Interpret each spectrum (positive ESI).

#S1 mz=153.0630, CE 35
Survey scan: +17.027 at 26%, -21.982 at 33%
68.0490 [100.0] C4H6N+ (CH4NNaO2 lost)
80.0492 [17.8] C5H6N+ (H4NNaO2 lost)
83.0599 [26.7] C4H7N2+ (CH3NaO2 lost)
97.0754 [38.7]
111.0547 [23.8] C5H7N2O+ (H3NaO lost)
125.0705 [29.2]
134.9530 [15.3]
153.0637 [32.9] C5H10N2NaO2+ (precursor)
Result: Composition C5H10N2NaO2+; not identified further. Another ion of the same compound would help confirm this. RT = 248 s

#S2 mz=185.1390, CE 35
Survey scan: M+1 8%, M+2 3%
58.9423 [3.1]
68.0490 [2.2]
70.0647 [100.0] C4H8N+ (C4H9N3O lost)
112.0863 [26.7] C5H10N3+ (C3H7NO lost)
116.9714 [8.8]
117.9791 [8.4]
139.9873 [2.1]
185.1387 [5.6] C8H17N4O+ (precursor)
Result: Composition C8H17N4O+; not identified further. RT = 239 s

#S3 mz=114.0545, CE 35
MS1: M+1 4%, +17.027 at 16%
55.0175 [4.9] C3H3O+ (C2H5NO lost)
86.0596 [100.0] C4H8NO+ (CO lost)
114.0544 [4.6] C5H8NO2+ (precursor)
Result: Composition C5H8NO2+; not identified further. RT = 247 s.
Candidates, with the chance of each: 5-aminolevulinic acid, NCC(=O)CCC(=O)O as [M+H-H2O]+, p=0.22 | N=C1CCCC(=O)O1 as [M+H]+ (in silico), p=0.08 | Glutarimide, O=C1CCCC(=O)N1 as [M+H]+, p=0.07 | none of these, p=0.63

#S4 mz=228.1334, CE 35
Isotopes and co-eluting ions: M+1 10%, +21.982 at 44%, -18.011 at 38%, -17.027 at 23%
70.0647 [91.6] C4H8N+ (C6H10N2O3 lost)
86.0595 [24.2] C4H8NO+ (C6H10N2O2 lost)
90.1143 [6.5]
98.0595 [100.0] C5H8NO+ (C5H10N2O2 lost)
116.8992 [7.5]
122.8825 [6.5]
125.8708 [7.1]
126.0545 [17.5] C6H8NO2+ (C4H10N2O lost)
156.0988 [6.4]
183.1119 [23.0] C9H15N2O2+ (CH3NO lost)
210.1229 [9.3] C10H16N3O2+ (H2O lost)
222.9730 [6.5]
Result: Best ion formula, uncertain: C10H18N3O3+. RT = 240 s.
Candidates for C10H17N3O3 [M+H]+, with the chance of each: NC(=O)CCCNC(=O)C1CCCN1C=O (in silico), p=0.11 | none of these, p=0.89

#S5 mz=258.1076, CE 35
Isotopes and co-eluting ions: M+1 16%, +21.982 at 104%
58.9383 [4.9]
68.0491 [14.4] C4H6N+ (C6H10N2O5 lost)
70.0648 [9.6] C4H8N+ (C6H8N2O5 lost)
84.0440 [9.9] C4H6NO+ (C6H10N2O4 lost)
86.0596 [22.6] C4H8NO+ (C6H8N2O4 lost)
114.0544 [100.0] C5H8NO2+ (C5H8N2O3 lost)
142.0492 [37.1] C6H8NO3+ (C4H8N2O2 lost)
171.0757 [12.5] C7H11N2O3+ (C3H5NO2 lost)
199.0704 [23.0] C8H11N2O4+ (C2H5NO lost)
213.0861 [7.0] C9H13N2O4+ (CH3NO lost)
216.0974 [5.1] C8H14N3O4+ (C2H2O lost)
220.2760 [4.4]
234.0176 [4.4]
255.9154 [4.8]
Result: Likely formula C10H15N3O5 ([M+H]+, ion C10H16N3O5+). Likely class: Carboxylic acids and derivatives. RT = 241 s

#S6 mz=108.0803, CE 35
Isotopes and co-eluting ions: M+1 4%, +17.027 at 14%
53.9582 [2.6]
65.0382 [8.2] C5H5+ (C2H5N lost)
67.0539 [5.2] C5H7+ (C2H3N lost)
92.0489 [4.4] C6H6N+ (CH4 lost)
93.0568 [10.4] C6H7N+•
108.0802 [100.0] C7H10N+ (precursor)
Result: Composition C7H10N+; not identified further. Likely class: Pyridines and derivatives. RT = 241 s

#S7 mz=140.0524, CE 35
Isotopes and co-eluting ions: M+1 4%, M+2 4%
54.0335 [1.4] C3H4N+ (C4H6S lost)
57.9344 [1.8]
58.9946 [1.1] C2H3S+ (C5H7N lost)
75.0347 [0.7]
81.0330 [2.3]
98.0053 [26.1] C4H4NS+ (C3H6 lost)
99.0132 [10.4]
116.0158 [6.0]
125.0285 [1.7]
140.0522 [100.0] C7H10NS+ (precursor)
Result: Best ion formula, uncertain: C7H10NS+. RT = 238 s

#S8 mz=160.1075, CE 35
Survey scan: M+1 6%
59.0488 [40.6] C3H7O+ (C3H7N3O lost)
69.0330 [2.5]
86.0595 [10.5] C4H8NO+ (C2H6N2O lost)
101.0591 [100.0] C5H9O2+ (CH5N3 lost)
118.0856 [7.4] C5H12NO2+ (CH2N2 lost)
128.0812 [4.2] C5H10N3O+ (CH4O lost)
160.1073 [37.0] C6H14N3O2+ (precursor)
Result: Likely formula C6H13N3O2 ([M+H]+, ion C6H14N3O2+). Likely class: Carboxylic acids and derivatives. RT = 248 s.
Candidates for C6H13N3O2 [M+H]+, with the chance of each: Guanidinobutyric acid methyl ester, COC(=O)CCCNC(=N)N, p=0.49 | none of these, p=0.51

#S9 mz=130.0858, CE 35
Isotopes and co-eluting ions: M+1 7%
70.0647 [100.0] C4H8N+ (C2H4O2 lost)
88.1116 [3.0]
130.0856 [9.9] C6H12NO2+ (precursor)
Result: Composition C6H12NO2+; not identified further. RT = 241 s.
Candidates for C6H11NO2 [M+H]+, with the chance of each: O=C(O)CC1CCCN1, p=0.27 | Methyl D-prolinate, COC(=O)C1CCCN1, p=0.05 | none of these, p=0.68

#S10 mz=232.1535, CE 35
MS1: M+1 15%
57.0330 [2.4]
60.0804 [7.7] C3H10N+ (C8H12O4 lost)
78.8900 [2.4]
81.1176 [2.5]
83.9870 [2.2]
85.0279 [100.0] C4H5O2+ (C7H17NO2 lost)
87.9785 [2.2]
168.9222 [2.7]
173.0802 [6.6] C8H13O4+ (C3H9N lost)
182.9012 [2.6]
232.1535 [16.7] C11H22NO4+ (precursor)
Result: Lipid: CAR 4:0 (C11H21NO4, [M+H]+). RT = 247 s

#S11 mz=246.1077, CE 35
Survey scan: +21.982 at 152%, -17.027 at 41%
68.0490 [4.1] C4H6N+ (C5H10N2O5 lost)
68.8971 [4.2]
82.0648 [6.5] C5H8N+ (C4H8N2O5 lost)
126.0545 [5.3] C6H8NO2+ (C3H8N2O3 lost)
141.0652 [13.3] C6H9N2O2+ (C3H7NO3 lost)
144.0649 [100.0] C6H10NO3+ (C3H6N2O2 lost)
151.9604 [4.3]
172.0599 [9.6] C7H10NO4+ (C2H6N2O lost)
195.0804 [5.3]
Result: Likely formula C9H15N3O5 ([M+H]+, ion C9H16N3O5+). RT = 249 s

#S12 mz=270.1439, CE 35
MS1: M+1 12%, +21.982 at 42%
58.0648 [5.7] C3H8N+
68.0490 [27.9] C4H6N+
72.0803 [81.9] C4H10N+ (C8H10N2O4 lost)
86.0595 [62.7] C4H8NO+ (C8H12N2O3 lost)
114.0542 [89.9] C5H8NO2+ (C7H12N2O2 lost)
129.1014 [34.6] C6H13N2O+ (C6H7NO3 lost)
139.0857 [5.9] C7H11N2O+ (C5H9NO3 lost)
142.0490 [21.0] C6H8NO3+ (C6H12N2O lost)
171.0754 [8.7] C7H11N2O3+ (C5H9NO lost)
181.0598 [50.3] C8H9N2O3+ (C4H11NO lost)
199.0701 [6.6] C8H11N2O4+ (C4H9N lost)
242.1488 [10.5] C11H20N3O3+ (CO lost)
252.1330 [100.0] C12H18N3O3+ (H2O lost)
270.1435 [14.1] C12H20N3O4+ (precursor)
Result: Likely formula C12H19N3O4 ([M+H]+, ion C12H20N3O4+). Likely class: Carboxylic acids and derivatives. RT = 251 s

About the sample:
Species: Homo sapiens
MS platform: Obitrap ID-X Tribrid
Method: HILIC, positive ESI, metabolomics
Clinical group: deceased body donor
Decomposition stage: Skeletonised
Time: 834 days post-mortem
Material: tibial bone
Data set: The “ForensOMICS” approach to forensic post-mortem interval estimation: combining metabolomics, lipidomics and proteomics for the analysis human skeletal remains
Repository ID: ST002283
